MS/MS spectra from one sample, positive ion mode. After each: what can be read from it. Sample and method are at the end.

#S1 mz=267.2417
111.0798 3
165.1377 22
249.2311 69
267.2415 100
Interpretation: The ion is C16H31N2O+. It comes off at 6.8 min.
Peak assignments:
267.2415 C16H31N2O+ (precursor)
249.2311 C16H29N2+ (H2O lost)
165.1377 C10H17N2+
111.0798 C7H11O+

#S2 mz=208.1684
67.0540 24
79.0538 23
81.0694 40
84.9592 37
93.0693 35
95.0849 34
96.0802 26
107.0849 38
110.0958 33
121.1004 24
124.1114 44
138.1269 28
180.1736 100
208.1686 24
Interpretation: The ion is C13H22NO+. It comes off at 6.9 min.
Peak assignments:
208.1686 C13H22NO+ (precursor)
180.1736 C12H22N+ (CO lost)
138.1269 C9H16N+ (C4H6O lost)
124.1114 C8H14N+ (C5H8O lost)
121.1004 C9H13+ (C4H9NO lost)
110.0958 C7H12N+ (C6H10O lost)
107.0849 C8H11+
96.0802 C6H10N+
95.0849 C7H11+
93.0693 C7H9+
81.0694 C6H9+
79.0538 C6H7+
67.0540 C5H7+

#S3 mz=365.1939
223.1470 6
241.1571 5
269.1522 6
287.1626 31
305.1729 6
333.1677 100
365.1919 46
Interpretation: Likely formula C20H28O6 ([M+H]+, ion C20H29O6+). It comes off at 6.9 min.
Peak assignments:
365.1919 C20H29O6+ (precursor)
333.1677 C19H25O5+ (CH4O lost)
305.1729 C18H25O4+ (C2H4O2 lost)
287.1626 C18H23O3+ (C2H6O3 lost)
269.1522 C18H21O2+ (C2H8O4 lost)
241.1571 C17H21O+
223.1470 C17H19+

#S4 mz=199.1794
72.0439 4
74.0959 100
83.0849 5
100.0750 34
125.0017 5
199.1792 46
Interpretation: Likely formula C11H22N2O ([M+H]+, ion C11H23N2O+). It comes off at 7.0 min.
Possible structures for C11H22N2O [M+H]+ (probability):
3-cyclohexyl-1,1-diethylurea, CCN(CC)C(=O)NC1CCCCC1: 0.45
none of these: 0.55
Peak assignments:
199.1792 C11H23N2O+ (precursor)
100.0750 C5H10NO+ (C6H13N lost)
83.0849 C6H11+
74.0959 C4H12N+
72.0439 C3H6NO+

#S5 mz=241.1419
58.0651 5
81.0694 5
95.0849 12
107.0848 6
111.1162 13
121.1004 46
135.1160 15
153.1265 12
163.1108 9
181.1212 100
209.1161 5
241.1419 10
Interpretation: Likely formula C13H20O4 ([M+H]+, ion C13H21O4+). It comes off at 7.2 min.
Peak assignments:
241.1419 C13H21O4+ (precursor)
209.1161 C12H17O3+ (CH4O lost)
181.1212 C11H17O2+ (C2H4O2 lost)
163.1108 C11H15O+ (C2H6O3 lost)
153.1265 C10H17O+ (C3H4O3 lost)
135.1160 C10H15+
121.1004 C9H13+
111.1162 C8H15+
107.0848 C8H11+
95.0849 C7H11+
81.0694 C6H9+

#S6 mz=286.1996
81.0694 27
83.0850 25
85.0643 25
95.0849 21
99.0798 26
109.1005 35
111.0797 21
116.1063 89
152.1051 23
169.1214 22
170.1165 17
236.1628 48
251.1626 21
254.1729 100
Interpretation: The ion is C15H28NO4+. It comes off at 7.3 min.
Peak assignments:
254.1729 C14H24NO3+ (CH4O lost)
251.1626 C15H23O3+ (H2O + NH3 lost)
236.1628 C14H22NO2+ (CH6O2 lost)
170.1165 C9H16NO2+
169.1214 C10H17O2+
152.1051 C9H14NO+
111.0797 C7H11O+
109.1005 C8H13+
99.0798 C6H11O+
95.0849 C7H11+
85.0643 C5H9O+
83.0850 C6H11+
81.0694 C6H9+

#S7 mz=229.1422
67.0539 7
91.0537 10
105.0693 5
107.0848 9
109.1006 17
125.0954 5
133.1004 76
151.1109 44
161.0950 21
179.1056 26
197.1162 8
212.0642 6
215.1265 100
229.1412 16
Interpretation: Likely formula C12H20O4 ([M+H]+, ion C12H21O4+). It comes off at 7.3 min.
Peak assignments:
229.1412 C12H21O4+ (precursor)
215.1265 C11H19O4+ (CH2 lost)
197.1162 C11H17O3+ (CH4O lost)
179.1056 C11H15O2+ (CH6O2 lost)
161.0950 C11H13O+ (CH8O3 lost)
151.1109 C10H15O+ (C2H6O3 lost)
133.1004 C10H13+ (C2H8O4 lost)
125.0954 C8H13O+
109.1006 C8H13+
107.0848 C8H11+
105.0693 C8H9+
91.0537 C7H7+
67.0539 C5H7+

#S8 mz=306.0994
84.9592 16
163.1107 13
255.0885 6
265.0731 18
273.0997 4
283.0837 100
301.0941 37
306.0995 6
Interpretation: No annotation. It comes off at 7.2 min.

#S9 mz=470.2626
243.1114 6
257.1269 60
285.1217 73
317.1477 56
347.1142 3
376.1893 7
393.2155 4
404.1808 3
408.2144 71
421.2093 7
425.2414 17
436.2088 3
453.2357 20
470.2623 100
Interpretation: The ion is C26H36N3O5+. It comes off at 7.0 min.
Peak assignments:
470.2623 C26H36N3O5+ (precursor)
453.2357 C26H33N2O5+ (NH3 lost)
425.2414 C25H33N2O4+ (CH3NO lost)
421.2093 C25H29N2O4+ (CH7NO lost)
408.2144 C25H30NO4+ (CH6N2O lost)
393.2155 C24H29N2O3+ (C2H7NO2 lost)
376.1893 C24H26NO3+ (C2H10N2O2 lost)
317.1477 C17H21N2O4+
285.1217 C16H17N2O3+
257.1269 C15H17N2O2+
243.1114 C14H15N2O2+

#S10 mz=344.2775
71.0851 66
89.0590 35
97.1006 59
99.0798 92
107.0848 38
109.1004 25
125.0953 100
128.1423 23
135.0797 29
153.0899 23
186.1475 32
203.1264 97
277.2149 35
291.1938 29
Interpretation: The ion is C19H38NO4+. It comes off at 7.0 min.
Peak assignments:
277.2149 C18H29O2+ (CH9NO2 lost)
203.1264 C10H19O4+
186.1475 C10H20NO2+
153.0899 C9H13O2+
135.0797 C9H11O+
125.0953 C8H13O+
109.1004 C8H13+
107.0848 C8H11+
99.0798 C6H11O+
97.1006 C7H13+
71.0851 C5H11+

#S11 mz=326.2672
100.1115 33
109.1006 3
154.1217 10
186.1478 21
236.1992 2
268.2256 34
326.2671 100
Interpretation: The ion is C19H36NO3+. It comes off at 7.1 min.
Peak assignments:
326.2671 C19H36NO3+ (precursor)
268.2256 C16H30NO2+ (C3H6O lost)
236.1992 C15H26NO+ (C4H10O2 lost)
186.1478 C10H20NO2+
154.1217 C9H16NO+
109.1006 C8H13+
100.1115 C6H14N+

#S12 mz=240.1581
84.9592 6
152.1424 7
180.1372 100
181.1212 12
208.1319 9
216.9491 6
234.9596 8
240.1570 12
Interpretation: The ion is C13H22NO3+. Class: Carboxylic acids and derivatives. It comes off at 7.2 min.
Peak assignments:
240.1570 C13H22NO3+ (precursor)
208.1319 C12H18NO2+ (CH4O lost)
181.1212 C11H17O2+ (C2H5NO lost)
180.1372 C11H18NO+ (C2H4O2 lost)
152.1424 C10H18N+ (C3H4O3 lost)

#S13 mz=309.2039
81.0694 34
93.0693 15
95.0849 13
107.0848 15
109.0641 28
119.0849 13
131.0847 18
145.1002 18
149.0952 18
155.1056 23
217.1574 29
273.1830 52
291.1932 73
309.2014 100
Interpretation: No confident match or formula. It comes off at 7.3 min.

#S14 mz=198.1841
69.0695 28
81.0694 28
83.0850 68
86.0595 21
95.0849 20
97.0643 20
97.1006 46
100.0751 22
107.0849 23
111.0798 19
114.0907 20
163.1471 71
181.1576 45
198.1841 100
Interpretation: The ion is C12H24NO+. It comes off at 6.9 min.
Peak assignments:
198.1841 C12H24NO+ (precursor)
181.1576 C12H21O+ (NH3 lost)
163.1471 C12H19+ (H2O + NH3 lost)
114.0907 C6H12NO+ (C6H12 lost)
111.0798 C7H11O+ (C5H13N lost)
107.0849 C8H11+ (C4H13NO lost)
100.0751 C5H10NO+ (C7H14 lost)
97.1006 C7H13+
97.0643 C6H9O+
95.0849 C7H11+
86.0595 C4H8NO+
83.0850 C6H11+
81.0694 C6H9+
69.0695 C5H9+

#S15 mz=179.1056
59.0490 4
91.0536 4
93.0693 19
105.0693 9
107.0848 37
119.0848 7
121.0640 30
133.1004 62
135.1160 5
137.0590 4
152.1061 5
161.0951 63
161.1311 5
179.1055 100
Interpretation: The ion is C11H15O2+. It comes off at 7.0 min.
Peak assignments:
179.1055 C11H15O2+ (precursor)
161.0951 C11H13O+ (H2O lost)
137.0590 C8H9O2+ (C3H6 lost)
135.1160 C10H15+ (CO2 lost)
133.1004 C10H13+ (CH2O2 lost)
121.0640 C8H9O+ (C3H6O lost)
119.0848 C9H11+ (C2H4O2 lost)
107.0848 C8H11+ (C3H4O2 lost)
105.0693 C8H9+ (C3H6O2 lost)
93.0693 C7H9+ (C4H6O2 lost)
91.0536 C7H7+ (C4H8O2 lost)
59.0490 C3H7O+

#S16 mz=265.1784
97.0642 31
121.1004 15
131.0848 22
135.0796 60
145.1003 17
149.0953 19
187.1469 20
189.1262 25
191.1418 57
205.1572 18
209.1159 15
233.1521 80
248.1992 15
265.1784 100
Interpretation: Likely formula C16H24O3 ([M+H]+, ion C16H25O3+). It comes off at 7.3 min.
Peak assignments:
265.1784 C16H25O3+ (precursor)
233.1521 C15H21O2+ (CH4O lost)
209.1159 C12H17O3+ (C4H8 lost)
205.1572 C14H21O+ (C2H4O2 lost)
191.1418 C13H19O+ (C3H6O2 lost)
189.1262 C13H17O+ (C3H8O2 lost)
187.1469 C14H19+ (C2H6O3 lost)
149.0953 C10H13O+
145.1003 C11H13+
135.0796 C9H11O+
131.0848 C10H11+
121.1004 C9H13+
97.0642 C6H9O+

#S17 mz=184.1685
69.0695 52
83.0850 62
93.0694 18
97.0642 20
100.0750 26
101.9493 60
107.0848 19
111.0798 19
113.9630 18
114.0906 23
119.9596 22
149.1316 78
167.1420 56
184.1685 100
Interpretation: The ion is C11H22NO+. It comes off at 7.0 min.
Possible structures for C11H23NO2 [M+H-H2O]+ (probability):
3-hydroxyundecanamide, CCCCCCCCC(O)CC(N)=O: 0.23
none of these: 0.77
Peak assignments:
184.1685 C11H22NO+ (precursor)
167.1420 C11H19O+ (NH3 lost)
149.1316 C11H17+ (H2O + NH3 lost)
114.0906 C6H12NO+ (C5H10 lost)
111.0798 C7H11O+ (C4H11N lost)
107.0848 C8H11+ (C3H11NO lost)
100.0750 C5H10NO+ (C6H12 lost)
97.0642 C6H9O+ (C5H13N lost)
93.0694 C7H9+ (C4H13NO lost)
83.0850 C6H11+
69.0695 C5H9+

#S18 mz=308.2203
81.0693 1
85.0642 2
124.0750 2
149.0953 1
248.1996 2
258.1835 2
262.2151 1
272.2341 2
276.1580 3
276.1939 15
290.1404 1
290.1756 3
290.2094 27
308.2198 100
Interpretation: The ion is C18H30NO3+. It comes off at 6.8 min.
Peak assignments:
308.2198 C18H30NO3+ (precursor)
290.2094 C18H28NO2+ (H2O lost)
276.1939 C17H26NO2+ (CH4O lost)
262.2151 C17H28NO+ (CH2O2 lost)
258.1835 C17H24NO+ (CH6O2 lost)
248.1996 C16H26NO+ (C2H4O2 lost)
149.0953 C10H13O+
124.0750 C7H10NO+
85.0642 C5H9O+
81.0693 C6H9+

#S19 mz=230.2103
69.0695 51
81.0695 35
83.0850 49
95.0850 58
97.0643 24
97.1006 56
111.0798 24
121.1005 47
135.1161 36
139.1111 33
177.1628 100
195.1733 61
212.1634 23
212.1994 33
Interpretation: The ion is C13H28NO2+. It comes off at 7.1 min.
Peak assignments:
212.1994 C13H26NO+ (H2O lost)
195.1733 C13H23O+ (H2O + NH3 lost)
177.1628 C13H21+ (2 H2O + NH3 lost)
135.1161 C10H15+ (C3H13NO2 lost)
121.1005 C9H13+
111.0798 C7H11O+
97.1006 C7H13+
97.0643 C6H9O+
95.0850 C7H11+
83.0850 C6H11+
81.0695 C6H9+
69.0695 C5H9+

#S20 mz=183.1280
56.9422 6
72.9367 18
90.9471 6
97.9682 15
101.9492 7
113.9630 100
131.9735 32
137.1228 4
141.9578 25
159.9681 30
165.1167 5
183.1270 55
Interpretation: Unassigned. It comes off at 7.2 min.

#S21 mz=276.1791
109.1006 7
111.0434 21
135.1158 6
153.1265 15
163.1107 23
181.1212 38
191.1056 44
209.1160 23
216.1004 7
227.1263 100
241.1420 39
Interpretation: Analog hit: 4-Oxododecanedioic acid | O=C(O)CCCCCCCC(=O)CCC(=O)O | [M+NH4]+ | delta +14.0157 | +CH2. Formula C13H22O5, [M+NH4]+. The scaffold is a hypothesis. It comes off at 6.9 min.
Peak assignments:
241.1420 C13H21O4+ (H2O + NH3 lost)
227.1263 C12H19O4+ (CH7NO lost)
209.1160 C12H17O3+ (CH9NO2 lost)
191.1056 C12H15O2+ (CH11NO3 lost)
181.1212 C11H17O2+ (C2H9NO3 lost)
163.1107 C11H15O+
153.1265 C10H17O+
135.1158 C10H15+
111.0434 C6H7O2+
109.1006 C8H13+

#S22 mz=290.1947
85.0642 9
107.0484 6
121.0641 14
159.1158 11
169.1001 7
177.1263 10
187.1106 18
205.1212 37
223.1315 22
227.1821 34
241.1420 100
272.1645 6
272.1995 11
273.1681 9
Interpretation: Likely formula C14H24O5 ([M+NH4]+, ion C14H28NO5+). It comes off at 6.9 min.
Peak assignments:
273.1681 C14H25O5+ (NH3 lost)
241.1420 C13H21O4+ (CH7NO lost)
223.1315 C13H19O3+ (CH9NO2 lost)
205.1212 C13H17O2+ (CH11NO3 lost)
187.1106 C13H15O+
177.1263 C12H17O+
159.1158 C12H15+
121.0641 C8H9O+
107.0484 C7H7O+
85.0642 C5H9O+

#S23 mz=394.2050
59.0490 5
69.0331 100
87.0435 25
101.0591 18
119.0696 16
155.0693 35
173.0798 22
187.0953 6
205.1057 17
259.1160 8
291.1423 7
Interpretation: Likely formula C17H28O9 ([M+NH4]+, ion C17H32NO9+). Class: Carboxylic acids and derivatives. It comes off at 7.0 min.
Possible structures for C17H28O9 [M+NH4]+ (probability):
COC(=O)CC(C)OC(=O)CC(C)OC(=O)CC(C)OC(=O)CC(C)O (in silico): 0.18
none of these: 0.82
Peak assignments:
291.1423 C13H23O7+
259.1160 C12H19O6+
205.1057 C9H17O5+
187.0953 C9H15O4+
173.0798 C8H13O4+
155.0693 C8H11O3+
119.0696 C5H11O3+
101.0591 C5H9O2+
87.0435 C4H7O2+
69.0331 C4H5O+
59.0490 C3H7O+

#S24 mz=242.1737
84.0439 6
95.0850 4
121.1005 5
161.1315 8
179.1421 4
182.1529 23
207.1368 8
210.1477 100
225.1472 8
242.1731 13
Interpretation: The ion is C13H24NO3+. This ion alone may not settle the call. It comes off at 7.1 min.
Peak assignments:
242.1731 C13H24NO3+ (precursor)
225.1472 C13H21O3+ (NH3 lost)
210.1477 C12H20NO2+ (CH4O lost)
207.1368 C13H19O2+ (H2O + NH3 lost)
182.1529 C11H20NO+ (C2H4O2 lost)
179.1421 C12H19O+ (CH5NO2 lost)
161.1315 C12H17+ (CH7NO3 lost)
121.1005 C9H13+
95.0850 C7H11+

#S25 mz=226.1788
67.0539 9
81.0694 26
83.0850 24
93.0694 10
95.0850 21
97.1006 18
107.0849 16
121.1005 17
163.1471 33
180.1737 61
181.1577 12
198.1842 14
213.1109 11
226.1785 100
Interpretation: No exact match. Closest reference: FA 13:1;O2 ([M+H-H2O]+ 227.1642), shifted by -0.9840 (+HN -O). Ion formula C13H24NO2+. The formula is firmer than the structure. It comes off at 6.9 min.
Peak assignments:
226.1785 C13H24NO2+ (precursor)
181.1577 C12H21O+ (CH3NO lost)
180.1737 C12H22N+ (CH2O2 lost)
163.1471 C12H19+ (CH5NO2 lost)
121.1005 C9H13+
107.0849 C8H11+
97.1006 C7H13+
95.0850 C7H11+
93.0694 C7H9+
83.0850 C6H11+
81.0694 C6H9+
67.0539 C5H7+

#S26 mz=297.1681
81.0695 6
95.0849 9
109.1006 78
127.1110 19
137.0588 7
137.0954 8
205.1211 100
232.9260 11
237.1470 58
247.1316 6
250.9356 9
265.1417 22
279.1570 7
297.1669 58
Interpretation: The ion is C16H25O5+. It comes off at 7.1 min.
Peak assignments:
297.1669 C16H25O5+ (precursor)
279.1570 C16H23O4+ (H2O lost)
265.1417 C15H21O4+ (CH4O lost)
247.1316 C15H19O3+ (CH6O2 lost)
237.1470 C14H21O3+ (C2H4O2 lost)
205.1211 C13H17O2+ (C3H8O3 lost)
137.0954 C9H13O+
137.0588 C8H9O2+
127.1110 C8H15O+
109.1006 C8H13+
95.0849 C7H11+
81.0695 C6H9+

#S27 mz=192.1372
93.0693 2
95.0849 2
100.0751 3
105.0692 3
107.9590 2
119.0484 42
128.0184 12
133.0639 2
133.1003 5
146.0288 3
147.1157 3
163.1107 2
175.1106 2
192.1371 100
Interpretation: The ion is C12H18NO+. It comes off at 7.3 min.
Peak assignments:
192.1371 C12H18NO+ (precursor)
175.1106 C12H15O+ (NH3 lost)
163.1107 C11H15O+ (CH3N lost)
147.1157 C11H15+ (CH3NO lost)
133.1003 C10H13+ (C2H5NO lost)
133.0639 C9H9O+ (C3H9N lost)
119.0484 C8H7O+ (C4H11N lost)
105.0692 C8H9+ (C4H9NO lost)
100.0751 C5H10NO+ (C7H8 lost)
95.0849 C7H11+ (C5H7NO lost)
93.0693 C7H9+ (C5H9NO lost)

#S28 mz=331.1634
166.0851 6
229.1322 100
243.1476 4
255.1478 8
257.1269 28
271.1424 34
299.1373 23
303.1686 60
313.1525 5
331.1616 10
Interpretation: Likely formula C18H22N2O4 ([M+H]+, ion C18H23N2O4+). It comes off at 6.9 min.
Possible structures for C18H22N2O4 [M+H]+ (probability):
CCC1=C(C)C(=O)NC1=Cc1[nH]c(C=O)c(CCC(=O)OC)c1C: 0.30
CCC1=C(C)C(=Cc2[nH]c(C=O)c(CCC(=O)OC)c2C)NC1=O: 0.05
none of these: 0.65
Peak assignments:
331.1616 C18H23N2O4+ (precursor)
313.1525 C18H21N2O3+ (H2O lost)
303.1686 C17H23N2O3+ (CO lost)
299.1373 C17H19N2O3+ (CH4O lost)
271.1424 C16H19N2O2+ (C2H4O2 lost)
257.1269 C15H17N2O2+ (C3H6O2 lost)
255.1478 C16H19N2O+ (C2H4O3 lost)
243.1476 C15H19N2O+ (C3H4O3 lost)
229.1322 C14H17N2O+
166.0851 C9H12NO2+

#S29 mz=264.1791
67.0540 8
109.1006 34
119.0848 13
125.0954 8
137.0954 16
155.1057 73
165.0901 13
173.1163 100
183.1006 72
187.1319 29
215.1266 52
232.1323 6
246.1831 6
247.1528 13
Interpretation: Likely formula C12H22O5 ([M+NH4]+, ion C12H26NO5+). It comes off at 7.1 min.
Possible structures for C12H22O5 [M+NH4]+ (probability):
dimethyl 2-hydroxydecanedioate, COC(=O)CCCCCCCC(O)C(=O)OC: 0.45
dimethyl 2-methoxynonanedioate, COC(=O)CCCCCCC(OC)C(=O)OC: 0.04
none of these: 0.51
Peak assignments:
247.1528 C12H23O5+ (NH3 lost)
215.1266 C11H19O4+ (CH7NO lost)
187.1319 C10H19O3+ (C2H7NO2 lost)
183.1006 C10H15O3+ (C2H11NO2 lost)
173.1163 C9H17O3+ (C3H9NO2 lost)
165.0901 C10H13O2+ (C2H13NO3 lost)
155.1057 C9H15O2+
137.0954 C9H13O+
125.0954 C8H13O+
119.0848 C9H11+
109.1006 C8H13+
67.0540 C5H7+

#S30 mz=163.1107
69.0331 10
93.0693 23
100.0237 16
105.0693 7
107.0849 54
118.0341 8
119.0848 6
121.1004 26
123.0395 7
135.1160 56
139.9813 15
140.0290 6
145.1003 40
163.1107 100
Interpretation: The ion is C11H15O+. It comes off at 7.2 min.
Peak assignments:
163.1107 C11H15O+ (precursor)
145.1003 C11H13+ (H2O lost)
135.1160 C10H15+ (CO lost)
121.1004 C9H13+ (C2H2O lost)
119.0848 C9H11+ (C2H4O lost)
107.0849 C8H11+ (C3H4O lost)
105.0693 C8H9+ (C3H6O lost)
93.0693 C7H9+ (C4H6O lost)
69.0331 C4H5O+ (C7H10 lost)

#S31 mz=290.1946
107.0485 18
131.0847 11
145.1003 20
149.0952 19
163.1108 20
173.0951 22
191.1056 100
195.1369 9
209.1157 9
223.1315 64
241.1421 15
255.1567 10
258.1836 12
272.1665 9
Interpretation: Likely formula C14H24O5 ([M+NH4]+, ion C14H28NO5+). It comes off at 7.3 min.
Possible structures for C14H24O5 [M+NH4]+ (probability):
dimethyl 4-oxododecanedioate, COC(=O)CCCCCCCC(=O)CCC(=O)OC: 0.06
dimethyl 6-oxododecanedioate, COC(=O)CCCCCC(=O)CCCCC(=O)OC: 0.05
none of these: 0.89
Peak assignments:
255.1567 C14H23O4+ (H2O + NH3 lost)
241.1421 C13H21O4+ (CH7NO lost)
223.1315 C13H19O3+ (CH9NO2 lost)
209.1157 C12H17O3+ (C2H11NO2 lost)
195.1369 C12H19O2+ (C2H9NO3 lost)
191.1056 C12H15O2+ (C2H13NO3 lost)
173.0951 C12H13O+
163.1108 C11H15O+
149.0952 C10H13O+
145.1003 C11H13+
131.0847 C10H11+
107.0485 C7H7O+

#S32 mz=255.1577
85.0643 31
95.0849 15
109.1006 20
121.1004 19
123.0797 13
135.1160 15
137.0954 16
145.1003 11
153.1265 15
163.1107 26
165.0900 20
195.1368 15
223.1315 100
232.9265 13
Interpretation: Likely formula C14H22O4 ([M+H]+, ion C14H23O4+). It comes off at 7.2 min.
Peak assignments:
223.1315 C13H19O3+ (CH4O lost)
195.1368 C12H19O2+ (C2H4O2 lost)
165.0900 C10H13O2+ (C4H10O2 lost)
163.1107 C11H15O+ (C3H8O3 lost)
153.1265 C10H17O+
145.1003 C11H13+
137.0954 C9H13O+
135.1160 C10H15+
123.0797 C8H11O+
121.1004 C9H13+
109.1006 C8H13+
95.0849 C7H11+
85.0643 C5H9O+

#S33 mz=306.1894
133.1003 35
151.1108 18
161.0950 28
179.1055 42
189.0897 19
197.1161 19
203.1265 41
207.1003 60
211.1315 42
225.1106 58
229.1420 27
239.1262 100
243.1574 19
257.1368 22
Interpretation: Likely formula C14H24O6 ([M+NH4]+, ion C14H28NO6+). It comes off at 6.9 min.
Peak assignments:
257.1368 C13H21O5+ (CH7NO lost)
243.1574 C13H23O4+ (CH5NO2 lost)
239.1262 C13H19O4+ (CH9NO2 lost)
229.1420 C12H21O4+ (C2H7NO2 lost)
225.1106 C12H17O4+ (C2H11NO2 lost)
211.1315 C12H19O3+ (C2H9NO3 lost)
207.1003 C12H15O3+ (C2H13NO3 lost)
203.1265 C10H19O4+
197.1161 C11H17O3+
189.0897 C12H13O2+
179.1055 C11H15O2+
161.0950 C11H13O+
151.1108 C10H15O+
133.1003 C10H13+

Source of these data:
Listed for the study as a whole: environmental samples, Synechococcus
Instrument: Q Exactive Plus
Preparation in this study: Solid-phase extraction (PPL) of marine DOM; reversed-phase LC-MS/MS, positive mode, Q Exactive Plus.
Material: algal extract
Method: positive mode MS2, Q Exactive Plus
Data set: DOM Inter-Laboratory-LCMS-2021-Lab030
Repository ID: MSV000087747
